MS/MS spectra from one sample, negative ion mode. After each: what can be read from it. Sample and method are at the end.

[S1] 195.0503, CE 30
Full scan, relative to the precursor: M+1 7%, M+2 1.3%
57.034;2.4(C3H5O- loss of C3H6O6) 59.013;6.9(C2H3O2- loss of C4H8O5)
71.013;3.2(C3H3O2- loss of C3H8O5) 75.008;34.7(C2H3O3- loss of C4H8O4)
85.028;2.2(C4H5O2- loss of C2H6O5) 87.008;4.7(C3H3O3- loss of C3H8O4)
89.023;6.7(C3H5O3- loss of C3H6O4) 99.008;4.9(C4H3O3- loss of C2H8O4)
129.018;12.6(C5H5O4- loss of CH6O3) 141.018;2.2(C6H5O4- loss of 3 H2O)
159.029;2.7(C6H7O5- loss of 2 H2O) 176.895;10.4
177.040;25.0(C6H9O6- loss of H2O) 195.050;100.0(precursor)
Call: [M-H]- of C6H12O7. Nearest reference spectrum Gluconic acid, O=C(O)C(O)C(O)C(O)C(O)CO; the fit is partial, so an isomer is as likely. Elutes at 611 s.

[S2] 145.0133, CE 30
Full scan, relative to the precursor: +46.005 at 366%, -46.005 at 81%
59.013;22.1(C2H3O2- loss of C3H2O3) 71.013;100.0(C3H3O2- loss of C2H2O3)
74.024;26.5 87.008;30.3(C3H3O3- loss of C2H2O2)
101.060;45.8 101.071;90.1
115.003;52.5(C4H3O4- loss of CH2O) 145.013;58.5(precursor)
Call: The ion is C5H5O5-. Confidence 1.00. Elutes at 611 s.

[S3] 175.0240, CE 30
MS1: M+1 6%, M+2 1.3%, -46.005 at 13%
59.013;17.3(C2H3O2- loss of C4H4O4) 71.013;26.2(C3H3O2- loss of C3H4O4)
72.992;2.1 73.028;2.2
85.028;2.3 87.008;20.3(C3H3O3- loss of C3H4O3)
115.003;100.0(C4H3O4- loss of C2H4O2) 154.947;14.7
156.943;42.2 156.951;6.6
175.024;53.3(precursor)
Call: The ion is C6H7O6-. Class: Dihydrofurans. Confidence 1.00. Elutes at 612 s.

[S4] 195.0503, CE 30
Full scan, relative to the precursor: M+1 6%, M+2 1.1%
57.033;2.6(C3H5O- loss of C3H6O6) 59.013;6.2(C2H3O2- loss of C4H8O5)
71.013;3.5(C3H3O2- loss of C3H8O5) 75.008;33.0(C2H3O3- loss of C4H8O4)
85.028;1.8(C4H5O2- loss of C2H6O5) 87.008;4.9(C3H3O3- loss of C3H8O4)
89.023;5.9(C3H5O3- loss of C3H6O4) 99.008;7.6(C4H3O3- loss of C2H8O4)
129.018;16.1(C5H5O4- loss of CH6O3) 141.018;1.9(C6H5O4- loss of 3 H2O)
159.029;6.7(C6H7O5- loss of 2 H2O) 176.895;27.4
177.040;19.8(C6H9O6- loss of H2O) 195.050;100.0(precursor)
Call: [M-H]- of C6H12O7. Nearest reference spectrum Gluconic acid, O=C(O)C(O)C(O)C(O)C(O)CO; the fit is partial, so an isomer is as likely. Elutes at 614 s.

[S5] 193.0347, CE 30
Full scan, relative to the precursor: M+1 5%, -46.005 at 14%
59.013;14.6(C2H3O2- loss of C4H6O5) 71.013;3.4
89.023;3.7 103.003;100.0(C3H3O4- loss of C3H6O3)
113.023;2.5 174.900;4.2
193.035;7.8(precursor)
Call: The ion is C6H9O7-. Confidence 0.98. Elutes at 614 s.

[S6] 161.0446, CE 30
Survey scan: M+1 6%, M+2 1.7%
57.033;59.0(C3H5O- loss of C3H4O4) 59.013;13.9(C2H3O2- loss of C4H6O3)
73.028;2.2 99.044;100.0(C5H7O2- loss of CH2O3)
101.023;31.4(C4H5O3- loss of C2H4O2) 115.920;2.5
161.045;55.1(precursor)
Call: The ion is C6H9O5-. Class: Fatty Acyls. May be an in-source fragment. Confidence 1.00. Elutes at 615 s.

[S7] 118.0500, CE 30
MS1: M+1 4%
59.013;2.6 72.008;78.2(C2H2NO2- loss of C2H6O)
74.024;100.0(C2H4NO2- glycinate) 100.925;12.1
118.050;45.6(precursor)
Call: [M-H]- of C4H9NO3: threonine, CC(O)C(N)C(=O)O. Confidence 0.93. Elutes at 616 s.
Structure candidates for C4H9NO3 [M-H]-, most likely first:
threonine, CC(O)C(N)C(=O)O: 93%
other: 7%

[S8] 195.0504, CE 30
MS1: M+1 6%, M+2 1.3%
57.033;2.1(C3H5O- loss of C3H6O6) 59.013;5.9(C2H3O2- loss of C4H8O5)
71.013;2.9(C3H3O2- loss of C3H8O5) 75.008;33.8(C2H3O3- loss of C4H8O4)
85.028;3.1(C4H5O2- loss of C2H6O5) 87.008;5.4(C3H3O3- loss of C3H8O4)
89.023;3.3(C3H5O3- loss of C3H6O4) 99.008;18.2(C4H3O3- loss of C2H8O4)
111.008;2.9(C5H3O3- loss of CH8O4) 129.018;30.3(C5H5O4- loss of CH6O3)
159.029;17.1(C6H7O5- loss of 2 H2O) 176.895;14.4
177.040;8.5(C6H9O6- loss of H2O) 195.050;100.0(precursor)
Call: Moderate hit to Gluconic acid, C(O)(CO)C(O)C(O)C(O)C(=O)O; C6H12O7 as [M-H]-. The formula is firmer than the structure. Elutes at 617 s.

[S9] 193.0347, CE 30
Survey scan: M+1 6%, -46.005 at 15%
59.013;15.0(C2H3O2- loss of C4H6O5) 71.013;3.1
89.023;3.6 103.003;100.0(C3H3O4- loss of C3H6O3)
113.023;2.3 174.900;4.0
193.035;8.1(precursor)
Call: The ion is C6H9O7-. Confidence 0.98. Elutes at 618 s.

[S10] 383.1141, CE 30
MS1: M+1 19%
71.013;2.6(C3H3O2-) 74.990;2.6(C2H3OS-)
86.990;4.1(C3H3OS-) 134.046;100.0(C5H4N5- deprotonated adenine)
176.038;3.3(C6H10NO3S-) 188.038;5.2(C7H10NO3S- loss of C7H9N5O2)
248.059;2.1 383.114;5.1(precursor)
Call: S-adenosylhomocysteine, C14H20N6O5S, [M-H]-, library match (level 2). SMILES Nc1ncnc2c1ncn2C1OC(CSCCC(N)C(=O)O)C(O)C1O. Elutes at 618 s.

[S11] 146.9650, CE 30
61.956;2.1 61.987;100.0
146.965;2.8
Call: No annotation. Elutes at 620 s.

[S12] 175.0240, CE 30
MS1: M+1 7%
59.013;56.2(C2H3O2- loss of C4H4O4) 71.013;93.5(C3H3O2- loss of C3H4O4)
85.028;2.4 87.008;23.0(C3H3O3- loss of C3H4O3)
115.003;100.0(C4H3O4- loss of C2H4O2) 132.981;2.2
154.946;31.7 156.943;93.6
156.951;13.8 175.024;50.0(precursor)
Call: The ion is C6H7O6-. Confidence 1.00. Elutes at 620 s.

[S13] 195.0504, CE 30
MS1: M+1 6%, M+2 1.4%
57.033;2.0(C3H5O- loss of C3H6O6) 59.013;5.4(C2H3O2- loss of C4H8O5)
71.013;3.7(C3H3O2- loss of C3H8O5) 75.008;33.5(C2H3O3- loss of C4H8O4)
85.028;3.6(C4H5O2- loss of C2H6O5) 87.008;6.2(C3H3O3- loss of C3H8O4)
89.023;3.8(C3H5O3- loss of C3H6O4) 99.008;20.2(C4H3O3- loss of C2H8O4)
111.008;3.0(C5H3O3- loss of CH8O4) 129.018;30.5(C5H5O4- loss of CH6O3)
159.029;17.3(C6H7O5- loss of 2 H2O) 176.895;18.4
177.040;8.0(C6H9O6- loss of H2O) 195.050;100.0(precursor)
Call: [M-H]- of C6H12O7. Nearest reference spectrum Gluconic acid, C(O)(C(O)CO)C(O)C(O)C(=O)O; the fit is partial, so an isomer is as likely. Elutes at 621 s.

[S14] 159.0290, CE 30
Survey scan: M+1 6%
59.013;100.0(C2H3O2- acetate or sugar cross-ring ion) 87.008;2.2(C3H3O3- loss of C3H4O2)
87.044;9.7(C4H7O2- loss of C2O3) 97.028;2.9(C5H5O2- loss of CH2O3)
97.065;15.6 99.925;11.7
114.919;4.8 114.948;25.7
115.039;63.9(C5H7O3- loss of CO2) 115.075;9.1
116.927;62.2 159.029;34.0(precursor)
Call: [M-H]-, C6H8O5, O=C(O)CCCC(=O)C(=O)O, 2-oxoadipate [level 2] Co-elutes with S8, which gives this ion as a fragment: possibly formed in the source. Elutes at 621 s.

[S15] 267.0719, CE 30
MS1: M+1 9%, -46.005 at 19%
59.013;4.3(C2H3O2-) 71.013;7.5(C3H3O2- loss of C6H12O7)
75.008;21.7(C2H3O3- loss of C7H12O6) 85.028;12.1(C4H5O2- loss of C5H10O7)
87.008;5.7(C3H3O3- loss of C6H12O6) 89.023;2.1(C3H5O3- loss of C6H10O6)
91.039;2.3(C3H7O3- loss of C6H8O6) 99.008;6.2(C4H3O3- loss of C5H12O6)
113.023;22.8(C5H5O3- loss of C4H10O6) 129.019;2.0(C5H5O4- loss of C4H10O5)
157.013;2.3(C6H5O5- loss of C3H10O4) 191.055;1.9(C7H11O6- loss of C2H4O3)
207.050;2.2(C7H11O7- loss of C2H4O2) 267.072;100.0(precursor)
Call: The ion is C9H15O9-. Confidence 1.00. Elutes at 621 s.

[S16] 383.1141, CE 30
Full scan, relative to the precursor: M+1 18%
74.990;2.6(C2H3OS-) 78.958;2.8
86.990;4.2(C3H3OS-) 134.046;100.0(C5H4N5- deprotonated adenine)
176.038;4.1(C6H10NO3S-) 188.038;5.1(C7H10NO3S- loss of C7H9N5O2)
248.060;2.6(C10H10N5OS- loss of C4H9NO4) 383.115;6.0(precursor)
Call: [M-H]-, C14H20N6O5S, NC(CCSCC1OC(n2cnc3c(N)ncnc32)C(O)C1O)C(=O)O, S-adenosylhomocysteine [level 2]. Elutes at 622 s.

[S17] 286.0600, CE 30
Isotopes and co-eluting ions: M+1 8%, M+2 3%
124.006;100.0(C2H6NO3S- loss of C6H10O5) 166.017;8.6(C4H8NO4S- loss of C4H8O4)
196.028;2.9 286.060;5.2(precursor)
Call: Likely formula C8H17NO8S ([M-H]-, ion C8H16NO8S-). Confidence 0.99. Elutes at 622 s.

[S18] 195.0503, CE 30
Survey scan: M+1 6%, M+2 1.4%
57.033;2.1(C3H5O- loss of C3H6O6) 59.013;5.8(C2H3O2- loss of C4H8O5)
71.013;3.2(C3H3O2- loss of C3H8O5) 75.008;35.9(C2H3O3- loss of C4H8O4)
85.028;3.2(C4H5O2- loss of C2H6O5) 87.008;6.6(C3H3O3- loss of C3H8O4)
89.023;3.9(C3H5O3- loss of C3H6O4) 99.008;18.9(C4H3O3- loss of C2H8O4)
111.008;2.7(C5H3O3- loss of CH8O4) 129.018;28.9(C5H5O4- loss of CH6O3)
159.029;17.1(C6H7O5- loss of 2 H2O) 176.895;24.6
177.040;9.8(C6H9O6- loss of H2O) 195.050;100.0(precursor)
Call: Formula C6H12O7, ion [M-H]-. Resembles Gluconic acid (O=C(O)C(O)C(O)C(O)C(O)CO) but not peak for peak; possibly an isomer. Elutes at 624 s.

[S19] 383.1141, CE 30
74.990;3.0(C2H3OS-) 78.958;2.7
86.990;2.5(C3H3OS-) 134.046;100.0(C5H4N5- deprotonated adenine)
176.037;2.8(C6H10NO3S-) 188.038;5.0(C7H10NO3S- loss of C7H9N5O2)
383.113;6.4(precursor)
Call: Level 2: S-adenosylhomocysteine | C14H20N6O5S | [M-H]- | Nc1ncnc2c1ncn2C1OC(CSCCC(N)C(=O)O)C(O)C1O. Elutes at 625 s.

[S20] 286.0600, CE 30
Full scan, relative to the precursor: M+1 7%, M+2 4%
124.006;100.0(C2H6NO3S- loss of C6H10O5) 166.017;4.4(C4H8NO4S- loss of C4H8O4)
196.028;2.2 286.060;4.9(precursor)
Call: Likely formula C8H17NO8S ([M-H]-, ion C8H16NO8S-). Confidence 0.99. Elutes at 625 s.

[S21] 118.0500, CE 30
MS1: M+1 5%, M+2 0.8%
59.013;2.6 72.008;79.6(C2H2NO2- loss of C2H6O)
74.024;100.0(C2H4NO2- glycinate) 100.925;10.7
118.050;48.1(precursor)
Call: [M-H]- of C4H9NO3: threonine, CC(O)C(N)C(=O)O. Class: Carboxylic acids and derivatives. Confidence 0.93. Elutes at 626 s.
Structure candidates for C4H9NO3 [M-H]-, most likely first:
threonine, CC(O)C(N)C(=O)O: 93%
other: 7%

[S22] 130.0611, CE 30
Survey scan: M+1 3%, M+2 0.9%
61.987;3.2 87.044;3.0
88.039;100.0(C3H6NO2- loss of CH2N2) 128.034;12.6
Call: Likely formula C4H9N3O2 ([M-H]-, ion C4H8N3O2-). Class: Carboxylic acids and derivatives. Confidence 0.99. Elutes at 626 s.
Structure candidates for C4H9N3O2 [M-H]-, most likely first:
2-carbamimidamidopropanoic acid, CC(NC(=N)N)C(=O)O: 10%
Creatine, CN(CC(=O)O)C(=N)N: 8%
other: 82%

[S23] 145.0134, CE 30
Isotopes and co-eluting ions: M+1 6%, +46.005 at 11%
71.013;19.9(C3H3O2- loss of C2H2O3) 88.018;8.9
101.023;100.0(C4H5O3- loss of CO2) 101.060;52.1
101.071;20.3 145.013;39.9(precursor)
Call: The ion is C5H5O5-. Confidence 0.92. Elutes at 627 s.

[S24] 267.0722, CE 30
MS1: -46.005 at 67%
51.073;4.7 59.013;4.7(C2H3O2-)
71.013;9.7(C3H3O2- loss of C6H12O7) 85.029;5.4(C4H5O2- loss of C5H10O7)
87.008;100.0(C3H3O3- loss of C6H12O6) 105.846;4.9
113.023;25.6(C5H5O3- loss of C4H10O6) 129.018;30.9(C5H5O4- loss of C4H10O5)
204.999;4.7 243.297;5.0
259.789;4.9 267.072;31.1(precursor)
Call: The ion is C9H15O9-. Confidence 1.00. Elutes at 627 s.

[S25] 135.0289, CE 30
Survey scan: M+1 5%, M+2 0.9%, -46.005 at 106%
59.013;13.9(C2H3O2- acetate or sugar cross-ring ion) 71.013;3.9(C3H3O2- loss of CH2O2 + H2O)
72.992;11.4(C2HO3- loss of C2H6O2) 75.008;100.0(C2H3O3- loss of C2H4O2)
89.023;14.4(C3H5O3- loss of CH2O2) 117.018;4.8(C4H5O4- loss of H2O)
135.029;90.8(precursor)
Call: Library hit: Threonic acid; C4H8O5; [M-H]-; O=C(O)C(O)C(O)CO. Elutes at 627 s.

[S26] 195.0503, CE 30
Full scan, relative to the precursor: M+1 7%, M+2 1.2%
57.033;2.4(C3H5O- loss of C3H6O6) 59.013;5.4(C2H3O2- loss of C4H8O5)
71.013;3.5(C3H3O2- loss of C3H8O5) 75.008;33.3(C2H3O3- loss of C4H8O4)
85.028;2.9(C4H5O2- loss of C2H6O5) 87.008;6.0(C3H3O3- loss of C3H8O4)
89.023;4.2(C3H5O3- loss of C3H6O4) 99.008;17.7(C4H3O3- loss of C2H8O4)
111.008;2.6(C5H3O3- loss of CH8O4) 129.018;27.8(C5H5O4- loss of CH6O3)
159.029;15.3(C6H7O5- loss of 2 H2O) 176.895;22.7
177.040;11.2(C6H9O6- loss of H2O) 195.050;100.0(precursor)
Call: Level 3: C6H12O7 | [M-H]- | Gluconic acid or isomer | O=C(O)C(O)C(O)C(O)C(O)CO. Elutes at 628 s.

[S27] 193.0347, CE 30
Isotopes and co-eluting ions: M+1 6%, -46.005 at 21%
59.013;62.3(C2H3O2- loss of C4H6O5) 71.013;26.9(C3H3O2- loss of C3H6O5)
72.992;58.0(C2HO3- loss of C4H8O4) 73.028;22.0(C3H5O2- loss of C3H4O5)
85.028;29.9(C4H5O2- loss of C2H4O5) 89.023;21.7(C3H5O3- loss of C3H4O4)
95.013;6.4(C5H3O2- loss of CH6O5) 101.023;23.6(C4H5O3- loss of C2H4O4)
103.003;100.0(C3H3O4- loss of C3H6O3) 113.023;79.3(C5H5O3- loss of CH4O4)
131.034;15.2(C5H7O4- loss of CH2O3) 133.013;7.3(C4H5O5- loss of C2H4O2)
174.900;13.7 193.035;27.4(precursor)
Call: The ion is C6H9O7-. Confidence 1.00. Elutes at 629 s.

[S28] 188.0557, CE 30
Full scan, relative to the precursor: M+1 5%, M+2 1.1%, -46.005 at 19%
58.029;4.4(C2H4NO- loss of C5H6O4) 59.013;36.9(C2H3O2- acetate or sugar cross-ring ion)
88.039;2.6 100.039;2.2(C4H6NO2- loss of C3H4O3)
100.076;12.0(C5H10NO- loss of C2O4) 102.055;51.4(C4H8NO2- loss of C3H2O3)
126.055;6.2(C6H8NO2- loss of CH2O3) 128.034;100.0(C5H6NO3- loss of C2H4O2)
144.066;41.8(C6H10NO3- loss of CO2) 146.045;9.6(C5H8NO4- loss of C2H2O)
170.045;40.5(C7H8NO4- loss of H2O) 188.056;58.7(precursor)
Call: [M-H]-, C7H11NO5, CC(O)=NC(CCC(=O)O)C(=O)O, N-acetyl-dl-glutamic acid [level 2]. Elutes at 630 s.

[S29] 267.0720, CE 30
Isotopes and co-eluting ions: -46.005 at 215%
87.008;100.0(C3H3O3- loss of C6H12O6) 97.916;24.7
159.201;24.8 245.935;26.7
267.072;45.4(precursor)
Call: The ion is C9H15O9-. Confidence 0.92. Elutes at 631 s.

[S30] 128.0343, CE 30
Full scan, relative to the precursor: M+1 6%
82.029;1.9(C4H4NO- loss of CH2O2) 84.044;0.8(C4H6NO- loss of CO2)
128.034;100.0(precursor)
Call: The ion is C5H6NO3-. Class: Carboxylic acids and derivatives. Confidence 1.00. Elutes at 631 s.

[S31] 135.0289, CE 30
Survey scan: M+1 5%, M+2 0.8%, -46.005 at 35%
59.013;12.1(C2H3O2- loss of C2H4O3) 71.013;4.5(C3H3O2- loss of CH2O2 + H2O)
72.992;6.8(C2HO3- loss of C2H6O2) 75.008;100.0(C2H3O3- loss of C2H4O2)
89.024;14.7(C3H5O3- loss of CH2O2) 117.018;5.0(C4H5O4- loss of H2O)
135.029;88.2(precursor)
Call: The ion is C4H7O5-. Confidence 0.99. Elutes at 631 s.

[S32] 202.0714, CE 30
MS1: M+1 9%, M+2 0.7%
59.013;6.0(C2H3O2- loss of C6H9NO3) 74.024;18.9(C2H4NO2- loss of C6H8O3)
83.049;11.4(C5H7O- loss of C3H5NO4) 96.044;5.0(C5H6NO- loss of C3H6O4)
98.060;2.0(C5H8NO- loss of C3H4O4) 114.091;10.3(C6H12NO- loss of C2O4)
116.071;19.3(C5H10NO2- loss of C3H2O3) 117.018;4.6(C4H5O4- loss of C4H7NO)
140.071;23.8(C7H10NO2- loss of CH2O3) 142.050;45.6(C6H8NO3- loss of C2H4O2)
158.082;16.8(C7H12NO3- loss of CO2) 160.061;43.8(C6H10NO4- loss of C2H2O)
184.061;10.9(C8H10NO4- loss of H2O) 202.072;100.0(precursor)
Call: The ion is C8H12NO5-. Class: Carboxylic acids and derivatives. Confidence 1.00. Elutes at 632 s.

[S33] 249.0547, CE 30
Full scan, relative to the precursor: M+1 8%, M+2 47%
86.024;12.8(C3H4NO2- loss of C5H9NO3S) 88.039;2.6
120.012;13.3(C3H6NO2S- loss of C5H7NO3) 124.006;7.4
127.050;2.3 127.087;21.4(C6H11N2O- loss of C2H2O4S)
128.034;100.0(C5H6NO3- loss of C3H7NO2S) 153.066;9.2(C7H9N2O2- loss of CH4O3S)
171.077;68.1(C7H11N2O3- loss of CH2O2S) 231.044;2.5
249.055;3.0(precursor)
Call: Putatively gamma-Glutamylcysteine (C8H14N2O5S, [M-H]-): NC(CCC(O)=NC(CS)C(=O)O)C(=O)O. Elutes at 632 s.

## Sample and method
Organism: Mus musculus
Instrument: Thermo Q Exactive HF-X Orbitrap
Treatment: fasting 18 h
Material: Liver
Method: HILIC negative mode
Genotype: hepatic Pptc7 knockout
Extract: acetonitrile/methanol/water 4/4/2
Study: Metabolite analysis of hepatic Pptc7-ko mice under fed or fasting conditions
